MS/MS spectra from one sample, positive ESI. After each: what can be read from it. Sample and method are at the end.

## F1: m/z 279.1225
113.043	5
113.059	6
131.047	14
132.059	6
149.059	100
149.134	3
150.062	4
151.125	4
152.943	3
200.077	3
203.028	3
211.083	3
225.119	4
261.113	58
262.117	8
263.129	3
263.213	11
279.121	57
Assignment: Composition C15H19O5+; not identified further. RT 211 s.
Fragment ions: 113.059 C6H9O2+; 149.059 C9H9O2+; 261.113 C15H17O4+ (loss of H2O); 279.121 precursor

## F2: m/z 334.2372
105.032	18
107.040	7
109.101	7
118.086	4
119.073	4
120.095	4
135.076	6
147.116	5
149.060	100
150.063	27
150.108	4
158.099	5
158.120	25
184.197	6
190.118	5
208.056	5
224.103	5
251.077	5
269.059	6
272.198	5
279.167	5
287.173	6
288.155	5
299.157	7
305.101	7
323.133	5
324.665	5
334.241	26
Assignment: Composition C20H32NO3+; not identified further. RT 217 s.
Fragment ions: 105.032 C7H5O+; 109.101 C8H13+; 118.086 C5H12NO2+; 147.116 C11H15+; 149.060 C9H9O2+; 334.241 precursor

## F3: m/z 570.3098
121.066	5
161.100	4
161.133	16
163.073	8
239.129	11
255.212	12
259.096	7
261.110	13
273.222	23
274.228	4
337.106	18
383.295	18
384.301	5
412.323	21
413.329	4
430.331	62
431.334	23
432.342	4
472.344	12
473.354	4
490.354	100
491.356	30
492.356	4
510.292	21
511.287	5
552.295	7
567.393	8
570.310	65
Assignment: C29H48NO8S+; most likely C29H47NO8S as [M+H]+. No structure assigned. Likely class: Steroids and steroid derivatives. RT 241 s.
Fragment ions: 161.100 C8H17OS+; 161.133 C12H17+; 239.129 C13H19O4+; 255.212 C19H27+; 259.096 C15H15O4+; 273.222 C19H29O+; 430.331 C27H44NO3+; 490.354 C29H48NO5+ (loss of SO3); 552.295 C29H46NO7S+ (loss of H2O); 570.310 precursor

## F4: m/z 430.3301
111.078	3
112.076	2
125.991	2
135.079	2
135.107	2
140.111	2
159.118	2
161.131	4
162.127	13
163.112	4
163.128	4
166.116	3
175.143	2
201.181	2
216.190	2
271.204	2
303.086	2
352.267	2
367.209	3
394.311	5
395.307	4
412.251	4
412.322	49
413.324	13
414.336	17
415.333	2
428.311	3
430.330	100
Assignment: Composition C27H44NO3+; not identified further. RT 244 s.
Fragment ions: 112.076 C6H10NO+; 162.127 C11H16N+; 163.112 C11H15O+; 271.204 C19H27O+; 394.311 C27H40NO+ (loss of 2 H2O); 412.322 C27H42NO2+ (loss of H2O); 430.330 precursor

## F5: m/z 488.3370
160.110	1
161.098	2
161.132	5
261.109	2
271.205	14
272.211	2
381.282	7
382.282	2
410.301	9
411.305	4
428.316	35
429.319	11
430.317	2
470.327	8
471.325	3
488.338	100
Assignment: C29H46NO5+; most likely C29H45NO5 as [M+H]+. No structure assigned. RT 252 s.
Fragment ions: 161.132 C12H17+; 271.205 C19H27O+; 410.301 C24H42O5+•; 428.316 C27H42NO3+ (loss of C2H4O2); 470.327 C29H44NO4+ (loss of H2O); 488.338 precursor

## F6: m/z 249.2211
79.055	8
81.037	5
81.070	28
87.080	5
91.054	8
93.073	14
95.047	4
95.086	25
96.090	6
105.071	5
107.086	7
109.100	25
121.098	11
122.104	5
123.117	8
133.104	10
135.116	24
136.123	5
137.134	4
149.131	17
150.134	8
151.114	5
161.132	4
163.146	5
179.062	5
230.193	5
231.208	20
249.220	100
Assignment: Composition C17H29O+; not identified further. RT 304 s.
Fragment ions: 81.070 C6H9+; 87.080 C5H11O+; 91.054 C7H7+; 95.086 C7H11+; 105.071 C8H9+; 107.086 C8H11+; 109.100 C8H13+; 123.117 C9H15+; 135.116 C10H15+; 149.131 C11H17+; 161.132 C12H17+ (loss of C5H12O); 249.220 precursor

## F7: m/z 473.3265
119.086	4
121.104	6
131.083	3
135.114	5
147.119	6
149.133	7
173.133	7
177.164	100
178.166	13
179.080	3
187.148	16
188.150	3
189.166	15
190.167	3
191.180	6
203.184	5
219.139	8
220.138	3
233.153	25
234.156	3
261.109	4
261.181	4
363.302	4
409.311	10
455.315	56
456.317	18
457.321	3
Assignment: C29H45O5+; most likely C29H44O5 as [M+H]+. No structure assigned. RT 306 s.
Fragment ions: 173.133 C13H17+; 177.164 C13H21+; 187.148 C14H19+; 233.153 C15H21O2+; 363.302 C27H39+; 409.311 C28H41O2+ (loss of CH2O2 + H2O); 455.315 C29H43O4+ (loss of H2O)

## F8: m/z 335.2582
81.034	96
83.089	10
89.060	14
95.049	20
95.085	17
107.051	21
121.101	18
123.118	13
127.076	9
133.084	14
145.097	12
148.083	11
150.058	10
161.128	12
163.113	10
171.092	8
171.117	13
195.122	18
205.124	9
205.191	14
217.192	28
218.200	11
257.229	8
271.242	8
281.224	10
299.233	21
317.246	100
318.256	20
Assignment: Composition C21H35O3+; not identified further. RT 334 s.
Fragment ions: 81.034 C5H5O+; 95.049 C6H7O+; 95.085 C7H11+; 121.101 C9H13+; 127.076 C7H11O2+; 171.117 C13H15+; 271.242 C20H31+ (loss of CH2O2 + H2O); 317.246 C21H33O2+ (loss of H2O); 318.256 C21H34O2+•
Candidates for C21H34O3 [M+H]+, with the chance of each: CC(=O)C1(O)CCC2C3CCC4CC(O)CCC4(C)C3CCC21C: 0.13; CC12CCC3C(CCC4CC(O)CCC43C)C1CCC2CC(=O)O: 0.05; 11-Keto-pregnanediol, CC(O)C1CCC2C3CCC4CC(O)CCC4(C)C3C(=O)CC12C: 0.03; none of these: 0.79

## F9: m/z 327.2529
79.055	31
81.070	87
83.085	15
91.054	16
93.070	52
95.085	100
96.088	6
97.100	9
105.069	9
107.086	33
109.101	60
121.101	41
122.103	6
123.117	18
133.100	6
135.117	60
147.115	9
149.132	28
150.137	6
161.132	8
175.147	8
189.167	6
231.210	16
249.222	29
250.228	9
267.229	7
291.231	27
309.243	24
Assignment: C19H35O4+; most likely C19H34O4 as [M+H]+. No structure assigned. Likely class: Fatty Acyls. RT 341 s.
Fragment ions: 79.055 C6H7+; 81.070 C6H9+; 83.085 C6H11+; 91.054 C7H7+; 93.070 C7H9+; 95.085 C7H11+; 105.069 C8H9+; 107.086 C8H11+; 109.101 C8H13+; 121.101 C9H13+; 123.117 C9H15+; 133.100 C10H13+; 135.117 C10H15+; 149.132 C11H17+; 161.132 C12H17+; 175.147 C13H19+; 231.210 C17H27+ (loss of C2H8O4); 249.222 C17H29O+ (loss of C2H6O3); 291.231 C19H31O2+ (loss of 2 H2O); 309.243 C19H33O3+ (loss of H2O)
Candidates for C19H34O4 [M+H]+, with the chance of each: Avocadyne Acetate, C#CCCCCCCCCCCCC(O)CC(O)COC(C)=O: 0.30; 1,2-dihydroxyheptadec-16-yn-4-yl acetate, C#CCCCCCCCCCCCC(CC(O)CO)OC(C)=O: 0.05; none of these: 0.65

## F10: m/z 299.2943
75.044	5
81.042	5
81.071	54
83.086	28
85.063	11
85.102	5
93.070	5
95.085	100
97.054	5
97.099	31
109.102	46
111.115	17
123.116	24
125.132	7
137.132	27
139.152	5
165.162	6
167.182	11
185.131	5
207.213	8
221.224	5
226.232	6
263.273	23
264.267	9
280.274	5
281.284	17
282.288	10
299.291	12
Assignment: Composition C19H39O2+; not identified further. RT 413 s.
Fragment ions: 75.044 C3H7O2+; 81.071 C6H9+; 83.086 C6H11+; 85.102 C6H13+; 93.070 C7H9+; 95.085 C7H11+; 109.102 C8H13+; 123.116 C9H15+; 125.132 C9H17+; 137.132 C10H17+; 263.273 C19H35+ (loss of 2 H2O); 281.284 C19H37O+ (loss of H2O); 299.291 precursor

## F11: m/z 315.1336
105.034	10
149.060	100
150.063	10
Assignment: Level 4: C17H18N2O4 | [M+H]+. RT 735 s.
Fragment ions: 105.034 C7H5O+; 149.060 C9H9O2+

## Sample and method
Organism: Homo sapiens
Instrument: maXis
Preparation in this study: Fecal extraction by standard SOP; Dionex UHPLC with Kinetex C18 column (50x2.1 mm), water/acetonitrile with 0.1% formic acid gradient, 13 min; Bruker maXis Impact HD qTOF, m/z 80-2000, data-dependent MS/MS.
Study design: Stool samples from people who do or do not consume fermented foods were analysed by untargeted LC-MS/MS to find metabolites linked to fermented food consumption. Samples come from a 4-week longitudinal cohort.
Material: feces
Project: Danone fermentation study
MassIVE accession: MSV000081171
